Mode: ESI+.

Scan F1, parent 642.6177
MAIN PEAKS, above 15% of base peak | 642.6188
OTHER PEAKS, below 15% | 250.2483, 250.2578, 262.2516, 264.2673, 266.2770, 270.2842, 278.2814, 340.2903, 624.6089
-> Fragments are those of a ceramide. Mass fits Cer 43:3;O2, C43H81NO3, as [M+H-H2O]+. Elutes at 8.3 min.
Peak assignments: 642.6188 C43H80NO2+ (precursor); 624.6089 C43H78NO+ (loss of H2O); 264.2673 C18H34N+; 262.2516 C18H32N+

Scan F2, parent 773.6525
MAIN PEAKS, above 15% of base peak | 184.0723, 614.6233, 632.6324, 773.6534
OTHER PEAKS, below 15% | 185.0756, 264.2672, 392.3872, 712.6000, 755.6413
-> Composition C44H90N2O6P+; not identified further. Class: Organic phosphoric acids and derivatives. (p = 1.00). Elutes at 8.3 min.
Peak assignments: 773.6534 C44H90N2O6P+ (precursor); 755.6413 C44H88N2O5P+ (loss of H2O); 712.6000 C42H83NO5P+ (loss of C2H7NO); 632.6324 C42H82NO2+; 614.6233 C42H80NO+; 184.0723 C5H15NO4P+

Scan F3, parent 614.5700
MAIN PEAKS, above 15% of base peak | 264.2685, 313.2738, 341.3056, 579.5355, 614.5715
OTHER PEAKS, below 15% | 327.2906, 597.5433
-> Composition C37H76NO5+; not identified further. Class: Glycerolipids. (p = 1.00). Elutes at 8.4 min.
Peak assignments: 614.5715 C37H76NO5+ (precursor); 597.5433 C37H73O5+ (loss of NH3); 579.5355 C37H71O4+ (loss of H2O + NH3); 341.3056 C21H41O3+; 327.2906 C20H39O3+; 313.2738 C19H37O3+; 264.2685 C18H34N+

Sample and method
Organism: Homo sapiens
Study design: Serum lipidomics of patients with secondary progressive multiple sclerosis (SPMS) compared with benign multiple sclerosis (BMS). The aim is to find lipid biomarkers that distinguish SPMS from BMS. Pooled plasma, lipid standards and experiment pool runs serve as controls.
Preparation in this study: Serum lipid extraction.
Material: serum
Method: LC-QTOF positive mode
Clinical group: benign multiple sclerosis
Dataset: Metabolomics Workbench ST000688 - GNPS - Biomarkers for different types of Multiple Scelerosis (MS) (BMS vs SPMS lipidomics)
